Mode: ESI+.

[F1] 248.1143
99.052|8
169.065|5
170.071|4 <C10H8N3+>
187.098|4
212.093|4 <C11H10N5+>
230.104|100 <C11H12N5O+>
248.114|94 <C11H14N5O2+ precursor>
-> Best ion formula, uncertain: C11H14N5O2+. (p = 0.68). Eluted at 432 s. Energy setting: 30.

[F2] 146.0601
118.065|2 <C8H8N+>
128.049|17 <C9H6N+>
146.060|100 <C9H8NO+ precursor>
-> Composition C9H8NO+; not identified further. (p = 1.00). Eluted at 432 s. Energy setting: 30.

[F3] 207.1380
91.055|21 <C7H7+>
95.086|100 <C7H11+>
119.049|46 <C8H7O+>
123.080|60 <C8H11O+>
147.044|51
149.096|65 <C10H13O+>
161.132|26 <C12H17+>
175.039|96
189.127|37 <C13H17O+>
207.138|71 <C13H19O2+ precursor>
-> Composition C13H19O2+; not identified further. (p = 1.00). Eluted at 432 s. Energy setting: 30.
Ranked candidates for C13H18O2 [M+H]+: 4-Oxo-b-ionone, CC(=O)C=CC1=C(C)C(=O)CCC1(C)C 7% | 3,5,5-trimethyl-4-[(E)-3-oxobut-1-enyl]cyclohex-2-en-1-one, CC(=O)C=CC1C(C)=CC(=O)CC1(C)C 5% | not listed 88%

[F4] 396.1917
84.081|13 <C5H10N+>
86.097|8 <C5H12N+>
129.102|3 <C6H13N2O+>
130.086|4 <C6H12NO2+>
225.103|17 <C14H13N2O+>
248.023|3
309.158|4
352.203|4 <C21H26N3O2+>
354.183|4
396.192|100 <C22H26N3O4+ precursor>
-> Formula C22H25N3O4 ([M+H]+), rings plus double bonds: 12. No structure assigned. Eluted at 434 s. Energy setting: 30.

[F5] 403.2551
70.065|7 <C4H8N+>
86.097|100 <C5H12N+>
116.071|6 <C5H10NO2+>
143.118|38 <C7H15N2O+>
171.113|19 <C8H15N2O2+>
215.139|13 <C10H19N2O3+>
233.150|40 <C10H21N2O4+>
239.175|5 <C13H23N2O2+>
284.197|22 <C14H26N3O3+>
385.245|14 <C18H33N4O5+>
-> Ion C18H35N4O6+, likely [M+H]+ of C18H34N4O6; structure open. Likely class: Polypeptides. (p = 0.98). Eluted at 434 s. Energy setting: 30.

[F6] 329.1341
57.070|18 <C4H9+>
70.065|100 <C4H8N+>
84.081|21 <C5H10N+>
85.065|12 <C5H9O+>
86.097|23 <C5H12N+>
125.035|12 <C5H5N2O2+>
155.045|14 <C6H7N2O3+>
179.045|30 <C8H7N2O3+>
191.045|26
209.056|34 <C9H9N2O4+>
-> Ion C14H21N2O7+, likely [M+H]+ of C14H20N2O7; structure open. (p = 0.91). Eluted at 435 s. Energy setting: 30.

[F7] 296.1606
70.065|12 <C4H8N+>
84.081|15 <C5H10N+>
86.097|19 <C5H12N+>
114.066|9 <C4H8N3O+>
120.081|17 <C8H10N+>
148.112|81 <C10H14N+>
192.102|67 <C11H14NO2+>
219.113|10 <C12H15N2O2+>
261.123|33 <C14H17N2O3+>
279.134|100 <C14H19N2O4+>
-> Ion C14H22N3O4+, likely [M+NH4]+ of C14H18N2O4; structure open. (p = 0.74). Eluted at 435 s. Energy setting: 30.

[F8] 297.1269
56.050|41 <C3H6N+>
61.011|11 <C2H5S+>
84.081|8 <C5H10N+>
86.097|6 <C5H12N+>
104.053|100 <C4H10NS+ from *C(N)CCSC>
120.081|11 <C8H10N+ phenylalanine immonium>
166.086|16 <C9H12NO2+ from *NC(Cc1ccccc1)C(=O)O>
249.124|7 <C13H17N2O3+>
251.141|11
255.135|4
-> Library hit: H-Met-Phe-OH; C14H20N2O3S; [M+H]+; CSCCC(N)C(=O)NC(Cc1ccccc1)C(=O)O. (Organic acids and derivatives > Carboxylic acids and derivatives). Eluted at 437 s. Energy setting: 30.

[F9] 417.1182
255.065|100 <C15H11O4+>
-> Composition C21H21O9+; not identified further. (p = 1.00). Eluted at 438 s. Energy setting: 30.
Ranked candidates for C21H20O9 [M+H]+: Daidzin, O=c1c(-c2ccc(O)cc2)coc2cc(OC3OC(CO)C(O)C(O)C3O)ccc12 16% | not listed 84%

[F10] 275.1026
86.097|10
130.065|10 <C9H8N+>
156.081|7 <C11H10N+>
159.092|77 <C10H11N2+>
184.076|39 <C12H10NO+>
188.071|10 <C11H10NO2+>
202.086|100 <C12H12NO2+>
229.099|7
258.077|14 <C14H12NO4+>
275.103|24 <C14H15N2O4+ precursor>
-> Formula C14H14N2O4 ([M+H]+), rings plus double bonds: 9. No structure assigned. Eluted at 439 s. Energy setting: 30.

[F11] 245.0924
86.097|4
125.039|10
143.024|49
166.065|10 <C12H8N+>
167.050|10 <C12H7O+>
183.070|11
184.076|50 <C12H10NO+>
210.055|39 <C13H8NO2+>
227.082|100 <C13H11N2O2+>
245.093|26 <C13H13N2O3+ precursor>
-> Best formula C13H12N2O3 as [M+H]+; not identified further. Eluted at 439 s. Energy setting: 30.

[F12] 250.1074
84.081|3
86.060|4 <C4H8NO+>
120.081|10 <C8H10N+>
147.044|100 <C9H7O2+>
177.102|5
250.108|7 <C13H16NO4+ precursor>
-> Composition C13H16NO4+; not identified further. May be an in-source fragment. (p = 0.99). Eluted at 440 s. Energy setting: 30.

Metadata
Instrument: Thermo Q Exactive Orbitrap
Sample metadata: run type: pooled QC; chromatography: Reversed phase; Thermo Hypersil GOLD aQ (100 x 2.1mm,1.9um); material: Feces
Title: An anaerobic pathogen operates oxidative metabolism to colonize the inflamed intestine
